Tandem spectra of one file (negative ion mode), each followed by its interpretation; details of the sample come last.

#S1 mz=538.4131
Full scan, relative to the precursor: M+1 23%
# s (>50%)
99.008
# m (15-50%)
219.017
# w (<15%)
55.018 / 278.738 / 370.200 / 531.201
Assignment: Unassigned. RT 6.6 min.

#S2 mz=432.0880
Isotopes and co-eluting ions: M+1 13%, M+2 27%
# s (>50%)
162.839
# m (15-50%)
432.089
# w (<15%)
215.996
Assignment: No confident match or formula. RT 6.7 min.

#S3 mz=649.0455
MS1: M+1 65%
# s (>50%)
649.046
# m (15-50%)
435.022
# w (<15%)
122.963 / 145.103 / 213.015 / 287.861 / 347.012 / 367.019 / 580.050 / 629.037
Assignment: Unknown. RT 6.8 min.

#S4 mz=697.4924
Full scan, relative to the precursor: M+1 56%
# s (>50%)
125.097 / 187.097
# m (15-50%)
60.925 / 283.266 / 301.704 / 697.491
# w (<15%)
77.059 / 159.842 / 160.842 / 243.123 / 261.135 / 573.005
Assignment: No annotation. RT 7.2 min.

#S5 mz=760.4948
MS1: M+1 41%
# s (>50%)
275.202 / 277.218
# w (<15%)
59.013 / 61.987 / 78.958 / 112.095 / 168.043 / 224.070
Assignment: Likely formula C43H72NO8P ([M-H]-, ion C43H71NO8P-). Class: Glycerophospholipids. Estimated probability 0.96. RT 7.3 min.
Peaks:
  224.070: C7H15NO5P-
  275.202: C18H27O2-
  277.218: C18H29O2-
Structure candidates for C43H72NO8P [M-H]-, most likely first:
  CCC=CCC=CCC=CCC=CCCCCC(=O)OC(COC(=O)CCCCCCCC=CCC=CCC=CCC)COP(=O)(O)OCCN(C)C: 30%
  something else: 70%

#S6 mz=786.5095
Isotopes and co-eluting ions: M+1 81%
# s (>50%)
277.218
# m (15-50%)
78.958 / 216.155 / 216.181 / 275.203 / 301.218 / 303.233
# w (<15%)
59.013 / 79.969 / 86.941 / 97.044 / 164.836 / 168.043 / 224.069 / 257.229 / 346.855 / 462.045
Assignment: Likely formula C45H74NO8P ([M-H]-, ion C45H73NO8P-). Class: Glycerophospholipids. Estimated probability 0.94. RT 7.7 min.
Peaks:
  168.043: C8H8O4-•
  224.069: C11H12O5-•
  257.229: C19H29-
  275.203: C18H27O2-
  277.218: C18H29O2-
  301.218: C20H29O2-
Structure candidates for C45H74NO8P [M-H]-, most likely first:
  CCC=CCC=CCC=CCC=CCC=CCCCC(=O)OC(COC(=O)CCCCC=CCC=CCC=CCCCCC)COP(=O)(O)OCCN(C)C: 18%
  CCC=CCC=CCC=CCC=CCC=CCCCC(=O)OCC(COP(=O)(O)OCCN(C)C)OC(=O)CCCCCCCC=CCC=CCC=CCC: 17%
  something else: 65%

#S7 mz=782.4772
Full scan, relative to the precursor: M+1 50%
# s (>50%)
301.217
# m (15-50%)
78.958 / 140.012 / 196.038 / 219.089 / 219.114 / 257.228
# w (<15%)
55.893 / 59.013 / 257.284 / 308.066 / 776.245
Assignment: Fragments are those of a phosphatidylethanolamine. Mass fits PE 20:5_20:5, C45H70NO8P, as [M-H]-. RT 7.7 min.
Peaks:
  140.012: C2H7NO4P-
  196.038: C5H11NO5P-
  257.228: C19H29-

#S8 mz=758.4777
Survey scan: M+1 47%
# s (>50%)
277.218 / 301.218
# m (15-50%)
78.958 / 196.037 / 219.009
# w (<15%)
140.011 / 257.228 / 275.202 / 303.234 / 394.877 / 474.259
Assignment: Likely formula C43H70NO8P ([M-H]-, ion C43H69NO8P-). Class: Glycerophospholipids. Estimated probability 0.96. RT 7.9 min.
Peaks:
  257.228: C19H29-
  275.202: C18H27O2-
  277.218: C18H29O2-
  301.218: C20H29O2-
  303.234: C20H31O2-

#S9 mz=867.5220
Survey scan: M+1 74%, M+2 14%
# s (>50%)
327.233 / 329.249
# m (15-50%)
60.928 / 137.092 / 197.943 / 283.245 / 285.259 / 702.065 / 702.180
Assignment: Likely formula C50H77O10P ([M-H]-, ion C50H76O10P-). Class: Glycerophospholipids. Estimated probability 0.95. RT 8.0 min.
Peaks:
  283.245: C21H31-
  285.259: C21H33-
  327.233: C22H31O2-
  329.249: C22H33O2-

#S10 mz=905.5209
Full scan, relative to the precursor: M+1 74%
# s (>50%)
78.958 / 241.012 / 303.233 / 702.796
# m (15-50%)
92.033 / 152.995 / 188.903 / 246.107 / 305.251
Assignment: [M-H]- of PI 20:4_20:4, C49H79O13P (rule-based lipid annotation). RT 8.0 min.
Peaks:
  241.012: C6H10O8P-
  246.107: C18H14O-•

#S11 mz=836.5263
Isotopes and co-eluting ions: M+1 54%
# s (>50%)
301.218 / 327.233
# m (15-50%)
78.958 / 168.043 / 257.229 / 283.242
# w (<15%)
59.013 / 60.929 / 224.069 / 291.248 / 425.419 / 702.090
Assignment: Likely formula C49H76NO8P ([M-H]-, ion C49H75NO8P-). Class: Glycerophospholipids. Estimated probability 0.97. RT 8.1 min.
Peaks:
  168.043: C4H11NO4P-
  257.229: C19H29-
  301.218: C20H29O2-
  327.233: C22H31O2-
Structure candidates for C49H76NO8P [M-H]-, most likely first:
  CCC=CCC=CCC=CCC=CCC=CCC=CCCC(=O)OC(COC(=O)CCCC=CCC=CCC=CCC=CCC=CCC)COP(=O)(O)OCCN(C)C: 30%
  CCC=CCC=CCC=CCC=CCC=CCC=CCCC(=O)OCC(COP(=O)(O)OCCN(C)C)OC(=O)CCCC=CCC=CCC=CCC=CCC=CCC: 25%
  something else: 45%

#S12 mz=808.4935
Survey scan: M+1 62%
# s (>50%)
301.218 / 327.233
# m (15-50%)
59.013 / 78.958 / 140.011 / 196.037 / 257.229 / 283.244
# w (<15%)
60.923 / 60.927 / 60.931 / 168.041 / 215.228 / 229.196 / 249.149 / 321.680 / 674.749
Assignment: Level 3: PE 20:5_22:6 | C47H72NO8P | [M-H]-. RT 8.1 min.
Peaks:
  140.011: C6H4O4-•
  257.229: C19H29-
  283.244: C21H31-
  301.218: C20H29O2-
  327.233: C15H36O5P-

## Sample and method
Source: Danio rerio
Acquired on: Thermo Q Exactive HF-X Orbitrap
Study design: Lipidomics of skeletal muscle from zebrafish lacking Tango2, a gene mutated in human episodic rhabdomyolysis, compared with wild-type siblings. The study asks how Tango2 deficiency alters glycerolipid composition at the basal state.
Preparation in this study: Whole zebrafish (4 weeks) homogenized in MTBE/methanol/water; upper phase dried, reconstituted in IPA. Reversed-phase C18 UPLC, Q Exactive, positive/negative switching, data-dependent MS/MS; LipidSearch.
Method: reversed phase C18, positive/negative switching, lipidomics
Material: muscle
Time: 4 weeks
Genotype: tango2 mutant
Project: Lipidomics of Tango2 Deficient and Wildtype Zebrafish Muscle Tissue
